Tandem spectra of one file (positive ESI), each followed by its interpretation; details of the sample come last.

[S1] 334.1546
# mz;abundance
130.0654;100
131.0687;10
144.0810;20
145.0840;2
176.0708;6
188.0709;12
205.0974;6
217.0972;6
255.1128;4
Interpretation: Level 2: C20H19N3O2 | [M+H]+ | O=C(O)C(Cc1c[nH]c2ccccc12)NCc1c[nH]c2ccccc12 No standard was run, so an isomer is possible. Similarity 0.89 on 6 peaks. Eluted at 192 s.
Peaks: 217.0972 C12H13N2O2+ | 205.0974 C11H13N2O2+ | 188.0709 C11H10NO2+ (*C(Cc1c[nH]c2ccccc12)C(=O)O) | 144.0810 C10H10N+ | 130.0654 C9H8N+ indolylmethyl (quinolinium)

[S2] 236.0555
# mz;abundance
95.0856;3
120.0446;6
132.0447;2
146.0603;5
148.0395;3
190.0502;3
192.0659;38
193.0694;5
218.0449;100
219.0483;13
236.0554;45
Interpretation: C11H10NO5+; most likely C11H9NO5 as [M+H]+. No structure assigned. Eluted at 177 s.
Peaks: 236.0554 C11H10NO5+ precursor | 218.0449 C11H8NO4+ (loss of H2O) | 192.0659 C10H10NO3+ (loss of CO2) | 146.0603 C9H8NO+ (loss of C2H2O4) | 120.0446 C7H6NO+

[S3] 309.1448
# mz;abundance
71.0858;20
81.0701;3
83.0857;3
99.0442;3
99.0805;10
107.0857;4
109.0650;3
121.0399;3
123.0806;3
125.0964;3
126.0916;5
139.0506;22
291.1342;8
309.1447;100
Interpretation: C15H21N2O5+; most likely C15H20N2O5 as [M+H]+. No structure assigned. Eluted at 176 s.
Peaks: 309.1447 C15H21N2O5+ precursor | 291.1342 C15H19N2O4+ (loss of H2O) | 139.0506 C6H7N2O2+ | 126.0916 C7H12NO+ | 125.0964 C8H13O+ | 123.0806 C8H11O+ | 121.0399 C6H5N2O+ | 109.0650 C7H9O+ | 107.0857 C8H11+ | 99.0805 C6H11O+ | 99.0442 C5H7O2+ | 83.0857 C6H11+ | 81.0701 C6H9+ | 71.0858 C5H11+

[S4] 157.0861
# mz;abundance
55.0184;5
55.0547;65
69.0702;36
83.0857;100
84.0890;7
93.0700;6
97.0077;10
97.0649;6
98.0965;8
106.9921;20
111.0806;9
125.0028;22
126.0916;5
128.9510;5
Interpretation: Composition C8H13O3+; not identified further. Eluted at 159 s.
Peaks: 111.0806 C7H11O+ (loss of CH2O2) | 97.0649 C6H9O+ (loss of C2H4O2) | 93.0700 C7H9+ (loss of CH2O2 + H2O) | 83.0857 C6H11+ (loss of C2H2O3) | 69.0702 C5H9+ (loss of C3H4O3) | 55.0547 C4H7+ | 55.0184 C3H3O+

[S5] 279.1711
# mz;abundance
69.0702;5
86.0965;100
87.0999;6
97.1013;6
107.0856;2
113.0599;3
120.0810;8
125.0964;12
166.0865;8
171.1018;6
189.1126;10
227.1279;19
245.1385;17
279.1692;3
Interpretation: C15H23N2O3+; most likely C15H22N2O3 as [M+H]+. No structure assigned. Likely class: Carboxylic acids and derivatives. Eluted at 177 s.
Chance of each structure for C15H22N2O3 [M+H]+: 6% H-Leu-Phe-OH, CC(C)CC(N)C(=O)NC(Cc1ccccc1)C(=O)O | 4% H-Ile-Phe, CCC(C)C(N)C(=O)NC(Cc1ccccc1)C(=O)O | 90% not listed
Peaks: 279.1692 C15H23N2O3+ precursor | 171.1018 C9H15O3+ | 166.0865 C9H12NO2+ | 125.0964 C8H13O+ | 120.0810 C8H10N+ | 97.1013 C7H13+ | 86.0965 C5H12N+ | 69.0702 C5H9+

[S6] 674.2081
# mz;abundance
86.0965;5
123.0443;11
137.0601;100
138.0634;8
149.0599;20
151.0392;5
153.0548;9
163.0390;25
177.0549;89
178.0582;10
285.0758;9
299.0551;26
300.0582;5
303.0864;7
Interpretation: C32H36NO15+; most likely C32H32O15 as [M+NH4]+. No structure assigned. Eluted at 180 s.
Peaks: 303.0864 C16H15O6+ | 299.0551 C16H11O6+ | 285.0758 C16H13O5+ | 177.0549 C10H9O3+ | 163.0390 C9H7O3+ | 153.0548 C8H9O3+ | 151.0392 C8H7O3+ | 149.0599 C9H9O2+ | 137.0601 C8H9O2+ | 123.0443 C7H7O2+

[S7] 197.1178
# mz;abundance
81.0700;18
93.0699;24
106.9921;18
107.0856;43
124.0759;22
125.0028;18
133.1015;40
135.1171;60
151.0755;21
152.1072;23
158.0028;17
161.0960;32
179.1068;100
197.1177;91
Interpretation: Tentative: Loliolide (C11H16O3, [M+H]+), CC1(C)CC(O)CC2(C)OC(=O)C=C12, or a close isomer. (Organoheterocyclic compounds / Benzofurans). Eluted at 173 s.
Peaks: 197.1177 C11H17O3+ precursor | 179.1068 C11H15O2+ (loss of H2O) | 161.0960 C11H13O+ (loss of 2 H2O) | 151.0755 C9H11O2+ (loss of C2H6O) | 135.1171 C10H15+ (loss of CH2O3) | 133.1015 C10H13+ (loss of CH2O2 + H2O) | 107.0856 C8H11+ (loss of C3H6O3) | 93.0699 C7H9+ | 81.0700 C6H9+

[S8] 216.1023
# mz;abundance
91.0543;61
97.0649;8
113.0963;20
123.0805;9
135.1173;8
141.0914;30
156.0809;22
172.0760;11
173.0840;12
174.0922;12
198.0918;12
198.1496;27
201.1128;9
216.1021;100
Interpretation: Composition C13H14NO2+; not identified further. Eluted at 196 s.
Peaks: 216.1021 C13H14NO2+ precursor | 198.0918 C13H12NO+ (loss of H2O) | 174.0922 C11H12NO+ (loss of C2H2O) | 173.0840 C11H11NO+• | 172.0760 C11H10NO+ (loss of C2H4O) | 156.0809 C11H10N+ (loss of C2H4O2) | 123.0805 C8H11O+ (loss of C5H3NO) | 97.0649 C6H9O+ | 91.0543 C7H7+

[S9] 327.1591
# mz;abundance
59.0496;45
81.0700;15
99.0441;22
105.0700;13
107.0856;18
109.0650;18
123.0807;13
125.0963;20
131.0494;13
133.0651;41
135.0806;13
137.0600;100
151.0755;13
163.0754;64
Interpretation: Composition C20H23O4+; not identified further. Eluted at 190 s.
Chance of each structure for C20H26O6 [M+H-2H2O]+: 30% Secoisolariciresinol, COc1cc(CC(CO)C(CO)Cc2ccc(O)c(OC)c2)ccc1O | 70% not listed
Peaks: 163.0754 C10H11O2+ | 151.0755 C9H11O2+ | 137.0600 C8H9O2+ | 135.0806 C9H11O+ | 133.0651 C9H9O+ | 131.0494 C9H7O+ | 125.0963 C8H13O+ | 123.0807 C8H11O+ | 109.0650 C7H9O+ | 107.0856 C8H11+ | 105.0700 C8H9+ | 99.0441 C5H7O2+ | 81.0700 C6H9+ | 59.0496 C3H7O+

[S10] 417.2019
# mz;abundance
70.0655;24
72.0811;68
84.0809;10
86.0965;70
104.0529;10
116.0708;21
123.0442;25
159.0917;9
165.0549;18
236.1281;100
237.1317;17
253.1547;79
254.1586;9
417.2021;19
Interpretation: C22H29N2O6+; most likely C22H28N2O6 as [M+H]+. No structure assigned. Eluted at 159 s.
Chance of each structure for C22H28N2O6 [M+H]+: 15% O=C(CCc1ccc(O)c(O)c1)NCCCCNC(=O)CCc1ccc(O)c(O)c1 (in silico) | 5% O=C(CCc1ccc(O)cc1O)NCCCCNC(=O)CCc1ccc(O)cc1O | 80% not listed
Peaks: 417.2021 C22H29N2O6+ precursor | 253.1547 C13H21N2O3+ | 236.1281 C13H18NO3+ | 165.0549 C9H9O3+ | 159.0917 C10H11N2+ | 123.0442 C7H7O2+ | 116.0708 C5H10NO2+ | 86.0965 C5H12N+ | 84.0809 C5H10N+ | 72.0811 C4H10N+ | 70.0655 C4H8N+

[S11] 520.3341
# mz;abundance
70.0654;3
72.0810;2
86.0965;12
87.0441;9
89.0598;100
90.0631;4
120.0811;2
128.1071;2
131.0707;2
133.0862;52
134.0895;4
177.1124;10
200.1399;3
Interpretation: Composition C22H50NO12+; not identified further. Likely class: Organooxygen compounds. Eluted at 161 s.
Peaks: 177.1124 C8H17O4+ | 133.0862 C6H13O3+ | 89.0598 C4H9O2+ | 87.0441 C4H7O2+

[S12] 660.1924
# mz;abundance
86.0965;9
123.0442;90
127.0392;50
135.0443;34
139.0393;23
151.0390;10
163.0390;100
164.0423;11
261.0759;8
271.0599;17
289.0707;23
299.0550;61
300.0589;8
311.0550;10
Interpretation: C31H34NO15+; most likely C31H30O15 as [M+NH4]+. No structure assigned. Eluted at 169 s.
Peaks: 311.0550 C17H11O6+ | 299.0550 C16H11O6+ | 289.0707 C15H13O6+ | 271.0599 C15H11O5+ | 261.0759 C14H13O5+ | 163.0390 C9H7O3+ | 151.0390 C8H7O3+ | 139.0393 C7H7O3+ | 135.0443 C8H7O2+ | 127.0392 C6H7O3+ | 123.0442 C7H7O2+

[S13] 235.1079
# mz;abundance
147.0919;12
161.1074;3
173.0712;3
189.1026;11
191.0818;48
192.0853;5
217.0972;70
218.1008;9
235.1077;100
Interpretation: Composition C12H15N2O3+; not identified further. Eluted at 166 s.
Peaks: 235.1077 C12H15N2O3+ precursor | 217.0972 C12H13N2O2+ (loss of H2O) | 191.0818 C10H11N2O2+ (loss of C2H4O) | 189.1026 C11H13N2O+ (loss of CH2O2) | 161.1074 C10H13N2+ (loss of C2H2O3) | 147.0919 C9H11N2+ (loss of C3H4O3)

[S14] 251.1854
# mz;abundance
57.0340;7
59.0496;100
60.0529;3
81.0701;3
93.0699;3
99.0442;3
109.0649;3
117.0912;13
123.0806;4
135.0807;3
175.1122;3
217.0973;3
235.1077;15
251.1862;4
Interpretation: C12H27O5+; most likely C12H26O5 as [M+H]+. No structure assigned. Eluted at 167 s.
Chance of each structure for C12H26O5 [M+H]+: 48% Tetrapropylene glycol, CC(O)COC(C)COC(C)COC(C)CO | 5% CC(O)COCC(C)OC(C)COCC(C)O | 4% 1-[2-[2-(2-hydroxypropoxy)propoxy]propoxy]propan-2-ol, CC(O)COCC(C)OCC(C)OCC(C)O | 4% CC(O)COC(C)COCC(C)OCC(C)O | 39% not listed
Peaks: 251.1862 C12H27O5+ precursor | 123.0806 C8H11O+ | 117.0912 C6H13O2+ | 59.0496 C3H7O+ | 57.0340 C3H5O+

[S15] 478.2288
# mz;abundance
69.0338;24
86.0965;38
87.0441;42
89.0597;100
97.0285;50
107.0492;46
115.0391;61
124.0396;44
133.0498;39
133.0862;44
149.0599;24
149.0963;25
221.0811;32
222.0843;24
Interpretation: Composition C21H36NO11+; not identified further. Eluted at 154 s.
Peaks: 221.0811 C12H13O4+ | 149.0963 C10H13O+ | 149.0599 C9H9O2+ | 133.0862 C6H13O3+ | 133.0498 C5H9O4+ | 115.0391 C5H7O3+ | 107.0492 C7H7O+ | 97.0285 C5H5O2+ | 89.0597 C4H9O2+ | 87.0441 C4H7O2+ | 69.0338 C4H5O+

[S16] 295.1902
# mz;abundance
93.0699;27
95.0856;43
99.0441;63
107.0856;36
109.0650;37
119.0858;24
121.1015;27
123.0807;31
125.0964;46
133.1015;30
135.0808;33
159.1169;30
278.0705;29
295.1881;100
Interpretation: No annotation. Eluted at 186 s.

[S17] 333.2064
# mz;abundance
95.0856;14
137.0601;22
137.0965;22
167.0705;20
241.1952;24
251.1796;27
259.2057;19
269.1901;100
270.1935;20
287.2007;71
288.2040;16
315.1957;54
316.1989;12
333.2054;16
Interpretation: Composition C20H29O4+; not identified further. Eluted at 178 s.
Peaks: 333.2054 C20H29O4+ precursor | 315.1957 C20H27O3+ (loss of H2O) | 287.2007 C19H27O2+ (loss of CH2O2) | 269.1901 C19H25O+ (loss of CH2O2 + H2O) | 259.2057 C18H27O+ (loss of C2H2O3) | 251.1796 C19H23+ (loss of CH6O4) | 241.1952 C18H25+ (loss of C2H4O4) | 167.0705 C9H11O3+ | 137.0965 C9H13O+ | 137.0601 C8H9O2+ | 95.0856 C7H11+

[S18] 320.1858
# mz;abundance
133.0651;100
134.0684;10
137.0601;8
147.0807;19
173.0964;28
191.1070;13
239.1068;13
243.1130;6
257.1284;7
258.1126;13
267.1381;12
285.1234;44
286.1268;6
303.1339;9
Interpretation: C18H26NO4+; most likely C18H22O4 as [M+NH4]+. No structure assigned. Eluted at 180 s.
Chance of each structure for C18H22O4 [M+NH4]+: 30% Enterodiol, OCC(Cc1cccc(O)c1)C(CO)Cc1cccc(O)c1 | 4% 1,6-bis(4-hydroxyphenyl)hexane-1,6-diol, Oc1ccc(C(O)CCCCC(O)c2ccc(O)cc2)cc1 | 66% not listed
Peaks: 267.1381 C18H19O2+ (loss of 2 H2O + NH3) | 258.1126 C15H16NO3+ (loss of C3H10O) | 239.1068 C16H15O2+ (loss of C2H11NO2) | 191.1070 C12H15O2+ | 173.0964 C12H13O+ | 147.0807 C10H11O+ | 137.0601 C8H9O2+ | 133.0651 C9H9O+

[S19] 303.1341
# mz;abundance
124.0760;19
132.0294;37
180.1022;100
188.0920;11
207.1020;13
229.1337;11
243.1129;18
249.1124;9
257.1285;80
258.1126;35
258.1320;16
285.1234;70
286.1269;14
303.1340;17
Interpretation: C16H19N2O4+; most likely C16H18N2O4 as [M+H]+. No structure assigned. Eluted at 197 s.
Peaks: 303.1340 C16H19N2O4+ precursor | 285.1234 C16H17N2O3+ (loss of H2O) | 258.1126 C15H16NO3+ (loss of CH3NO) | 257.1285 C15H17N2O2+ (loss of CH2O2) | 249.1124 C14H17O4+ (loss of C2H2N2) | 243.1129 C14H15N2O2+ (loss of C2H4O2) | 229.1337 C14H17N2O+ (loss of C2H2O3) | 207.1020 C12H15O3+ (loss of C4H4N2O) | 188.0920 C8H14NO4+ | 180.1022 C10H14NO2+ | 132.0294 C4H6NO4+ | 124.0760 C7H10NO+

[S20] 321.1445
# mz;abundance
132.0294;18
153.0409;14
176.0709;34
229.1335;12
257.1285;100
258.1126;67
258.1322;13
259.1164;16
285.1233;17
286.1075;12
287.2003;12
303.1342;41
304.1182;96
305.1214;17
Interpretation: C16H21N2O5+; most likely C16H20N2O5 as [M+H]+. No structure assigned. Eluted at 185 s.
Peaks: 304.1182 C16H18NO5+ (loss of NH3) | 303.1342 C16H19N2O4+ (loss of H2O) | 286.1075 C16H16NO4+ (loss of H2O + NH3) | 285.1233 C16H17N2O3+ (loss of 2 H2O) | 258.1126 C15H16NO3+ (loss of CH5NO2) | 257.1285 C15H17N2O2+ (loss of CH2O2 + H2O) | 229.1335 C14H17N2O+ (loss of C2H4O4) | 176.0709 C10H10NO2+ | 132.0294 C4H6NO4+

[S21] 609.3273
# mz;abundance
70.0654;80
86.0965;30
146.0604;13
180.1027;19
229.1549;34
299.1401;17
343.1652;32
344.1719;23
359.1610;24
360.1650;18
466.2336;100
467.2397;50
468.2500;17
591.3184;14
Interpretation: C33H45N4O7+; most likely C33H44N4O7 as [M+H]+. No structure assigned. Likely class: Tetrapyrroles and derivatives. Eluted at 191 s.
Peaks: 591.3184 C33H43N4O6+ (loss of H2O) | 468.2500 C26H34N3O5+ | 466.2336 C26H32N3O5+ | 360.1650 C14H24N4O7+• | 359.1610 C19H23N2O5+ | 344.1719 C16H26NO7+ | 343.1652 C19H23N2O4+ | 299.1401 C17H19N2O3+ | 229.1549 C11H21N2O3+ | 180.1027 C10H14NO2+ | 146.0604 C9H8NO+ | 86.0965 C5H12N+ | 70.0654 C4H8N+

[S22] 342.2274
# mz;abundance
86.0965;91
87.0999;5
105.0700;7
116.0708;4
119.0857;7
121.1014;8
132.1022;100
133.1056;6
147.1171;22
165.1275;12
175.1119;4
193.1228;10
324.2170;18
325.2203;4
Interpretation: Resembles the [M+H]+ spectrum of FA 10:1 amide of leucine (m/z 284.2220); the precursor differs by +C2H2O2. Formula C18H31NO5, [M+H]+. The link is tentative. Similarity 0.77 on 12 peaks. Eluted at 185 s.
Peaks: 324.2170 C18H30NO4+ (loss of H2O) | 193.1228 C12H17O2+ | 132.1022 C6H14NO2+ | 86.0965 C5H12N+

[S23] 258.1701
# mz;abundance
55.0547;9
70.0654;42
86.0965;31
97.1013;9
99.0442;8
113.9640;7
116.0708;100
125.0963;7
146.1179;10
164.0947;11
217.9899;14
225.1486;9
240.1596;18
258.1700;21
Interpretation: C13H24NO4+; most likely C13H23NO4 as [M+H]+. No structure assigned. Eluted at 175 s.
Chance of each structure for C13H23NO4 [M+H]+: 13% CCCCCC(O)CC(=O)N1CCCC1C(=O)O (in silico) | 87% not listed
Peaks: 258.1700 C13H24NO4+ precursor | 240.1596 C13H22NO3+ (loss of H2O) | 146.1179 C7H16NO2+ | 125.0963 C8H13O+ | 116.0708 C5H10NO2+ | 99.0442 C5H7O2+ | 97.1013 C7H13+ | 86.0965 C5H12N+ | 70.0654 C4H8N+ | 55.0547 C4H7+

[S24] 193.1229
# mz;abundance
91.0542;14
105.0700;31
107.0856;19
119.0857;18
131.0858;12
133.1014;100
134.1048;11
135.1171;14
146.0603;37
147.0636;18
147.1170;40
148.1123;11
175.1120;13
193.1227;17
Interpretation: Composition C12H17O2+; not identified further. Eluted at 154 s.
Peaks: 193.1227 C12H17O2+ precursor | 175.1120 C12H15O+ (loss of H2O) | 147.1170 C11H15+ (loss of CH2O2) | 135.1171 C10H15+ (loss of C2H2O2) | 133.1014 C10H13+ (loss of C2H4O2) | 131.0858 C10H11+ (loss of C2H6O2) | 119.0857 C9H11+ (loss of C3H6O2) | 107.0856 C8H11+ (loss of C4H6O2) | 105.0700 C8H9+ (loss of C4H8O2) | 91.0542 C7H7+

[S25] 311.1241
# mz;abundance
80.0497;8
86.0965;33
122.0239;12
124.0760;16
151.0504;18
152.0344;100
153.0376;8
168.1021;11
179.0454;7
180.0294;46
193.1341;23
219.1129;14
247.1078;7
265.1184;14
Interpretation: C14H19N2O6+; most likely C14H18N2O6 as [M+H]+. No structure assigned. Likely class: Carboxylic acids and derivatives. Eluted at 180 s.
Peaks: 265.1184 C13H17N2O4+ (loss of CH2O2) | 247.1078 C13H15N2O3+ (loss of CH2O2 + H2O) | 219.1129 C12H15N2O2+ (loss of C2H4O4) | 193.1341 C11H17N2O+ | 180.0294 C8H6NO4+ | 179.0454 C8H7N2O3+ | 168.1021 C9H14NO2+ | 152.0344 C7H6NO3+ | 151.0504 C7H7N2O2+ | 124.0760 C7H10NO+ | 122.0239 C6H4NO2+ | 86.0965 C5H12N+ | 80.0497 C5H6N+

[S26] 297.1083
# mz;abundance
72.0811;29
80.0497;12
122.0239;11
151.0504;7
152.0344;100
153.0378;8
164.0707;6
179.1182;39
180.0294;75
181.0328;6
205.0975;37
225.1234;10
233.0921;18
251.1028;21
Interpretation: C13H17N2O6+; most likely C13H16N2O6 as [M+H]+. No structure assigned. Eluted at 158 s.
Peaks: 251.1028 C12H15N2O4+ (loss of CH2O2) | 233.0921 C12H13N2O3+ (loss of CH2O2 + H2O) | 225.1234 C11H17N2O3+ (loss of C2O3) | 205.0975 C11H13N2O2+ (loss of C2H4O4) | 180.0294 C8H6NO4+ | 179.1182 C10H15N2O+ | 164.0707 C9H10NO2+ | 152.0344 C7H6NO3+ | 151.0504 C7H7N2O2+ | 122.0239 C6H4NO2+ | 80.0497 C5H6N+ | 72.0811 C4H10N+

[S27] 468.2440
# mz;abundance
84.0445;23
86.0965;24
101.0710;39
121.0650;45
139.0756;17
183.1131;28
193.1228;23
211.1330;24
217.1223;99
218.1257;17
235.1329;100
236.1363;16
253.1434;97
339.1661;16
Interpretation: Composition C20H38NO11+; not identified further. Eluted at 170 s.
Peaks: 339.1661 C14H27O9+ | 253.1434 C14H21O4+ | 235.1329 C14H19O3+ | 217.1223 C14H17O2+ | 211.1330 C12H19O3+ | 193.1228 C12H17O2+ | 139.0756 C8H11O2+ | 121.0650 C8H9O+

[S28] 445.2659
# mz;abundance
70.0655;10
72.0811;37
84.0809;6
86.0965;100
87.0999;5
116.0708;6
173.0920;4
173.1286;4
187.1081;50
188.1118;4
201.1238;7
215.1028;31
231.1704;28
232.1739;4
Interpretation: C20H37N4O7+; most likely C20H36N4O7 as [M+H]+. No structure assigned. Eluted at 156 s.
Peaks: 231.1704 C11H23N2O3+ | 215.1028 C9H15N2O4+ | 201.1238 C9H17N2O3+ | 187.1081 C8H15N2O3+ | 173.0920 C7H13N2O3+ | 116.0708 C5H10NO2+ | 86.0965 C5H12N+ | 84.0809 C5H10N+ | 72.0811 C4H10N+ | 70.0655 C4H8N+

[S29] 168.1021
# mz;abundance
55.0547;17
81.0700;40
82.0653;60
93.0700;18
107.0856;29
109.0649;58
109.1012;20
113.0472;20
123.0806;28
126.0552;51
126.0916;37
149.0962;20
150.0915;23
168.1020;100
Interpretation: C9H14NO2+; most likely C9H13NO2 as [M+H]+. No structure assigned. Eluted at 157 s.
Chance of each structure for C9H13NO2 [M+H]+: 42% Azaspirodecanedione, O=C1CC2(CCCC2)CC(=O)N1 | 58% not listed
Peaks: 168.1020 C9H14NO2+ precursor | 150.0915 C9H12NO+ (loss of H2O) | 126.0916 C7H12NO+ (loss of C2H2O) | 126.0552 C6H8NO2+ (loss of C3H6) | 123.0806 C8H11O+ (loss of CH3NO) | 109.1012 C8H13+ (loss of CHNO2) | 109.0649 C7H9O+ (loss of C2H5NO) | 107.0856 C8H11+ (loss of CH3NO2) | 93.0700 C7H9+ (loss of C2H5NO2) | 82.0653 C5H8N+ (loss of C4H6O2) | 81.0700 C6H9+ (loss of C3H5NO2) | 55.0547 C4H7+

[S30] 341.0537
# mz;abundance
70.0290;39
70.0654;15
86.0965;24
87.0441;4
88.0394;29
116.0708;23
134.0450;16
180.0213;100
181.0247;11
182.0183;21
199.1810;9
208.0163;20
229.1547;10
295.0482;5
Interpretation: C14H14ClN2O6+; most likely C14H13ClN2O6 as [M+H]+. No structure assigned. Likely class: Carboxylic acids and derivatives. Eluted at 153 s.
Chance of each structure for C14H13ClN2O6 [M+H]+: 17% O=C(O)CC(NC(=O)Cc1cc2c(cc1Cl)NC(=O)C2)C(=O)O (in silico) | 83% not listed
Peaks: 295.0482 C13H12ClN2O4+ (loss of CH2O2) | 208.0163 C10H7ClNO2+ | 180.0213 C9H7ClNO+ | 134.0450 C4H8NO4+ | 116.0708 C5H10NO2+ | 88.0394 C3H6NO2+ | 87.0441 C4H7O2+ | 70.0654 C4H8N+ | 70.0290 C3H4NO+

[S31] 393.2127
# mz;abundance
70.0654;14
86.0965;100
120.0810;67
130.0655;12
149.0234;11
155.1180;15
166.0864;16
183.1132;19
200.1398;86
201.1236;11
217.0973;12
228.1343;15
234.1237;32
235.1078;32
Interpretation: C19H29N4O5+; most likely C19H28N4O5 as [M+H]+. No structure assigned. Eluted at 164 s.
Peaks: 235.1078 C12H15N2O3+ | 234.1237 C12H16N3O2+ | 228.1343 C10H18N3O3+ | 217.0973 C12H13N2O2+ | 201.1236 C9H17N2O3+ | 200.1398 C9H18N3O2+ | 183.1132 C9H15N2O2+ | 166.0864 C9H12NO2+ | 155.1180 C8H15N2O+ | 149.0234 C8H5O3+ | 130.0655 C9H8N+ | 120.0810 C8H10N+ | 86.0965 C5H12N+ | 70.0654 C4H8N+

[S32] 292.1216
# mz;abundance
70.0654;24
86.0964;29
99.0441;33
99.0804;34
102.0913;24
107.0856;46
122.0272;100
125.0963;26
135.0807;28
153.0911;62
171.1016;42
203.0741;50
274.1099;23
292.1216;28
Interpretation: C12H22NO5S+; most likely C12H21NO5S as [M+H]+. No structure assigned. Likely class: Carboxylic acids and derivatives. Eluted at 168 s.
Peaks: 292.1216 C12H22NO5S+ precursor | 203.0741 C9H15O3S+ (loss of C3H7NO2) | 171.1016 C9H15O3+ | 153.0911 C9H13O2+ | 135.0807 C9H11O+ | 125.0963 C8H13O+ | 122.0272 C3H8NO2S+ | 107.0856 C8H11+ | 102.0913 C5H12NO+ | 99.0804 C6H11O+ | 99.0441 C5H7O2+ | 86.0964 C5H12N+ | 70.0654 C4H8N+

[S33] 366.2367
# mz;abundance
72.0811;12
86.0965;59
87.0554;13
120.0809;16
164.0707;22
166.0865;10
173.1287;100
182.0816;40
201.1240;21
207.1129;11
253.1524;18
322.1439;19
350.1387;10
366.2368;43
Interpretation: C17H33N3NaO4+; most likely C17H33N3O4 as [M+Na]+. No structure assigned. Eluted at 163 s.
Peaks: 366.2368 C17H33N3NaO4+ precursor | 253.1524 C11H22N2NaO3+ | 201.1240 C9H17N2O3+ | 182.0816 C9H12NO3+ | 173.1287 C8H17N2O2+ | 166.0865 C9H12NO2+ | 164.0707 C9H10NO2+ | 120.0809 C8H10N+ | 87.0554 C3H7N2O+ | 86.0965 C5H12N+ | 72.0811 C4H10N+

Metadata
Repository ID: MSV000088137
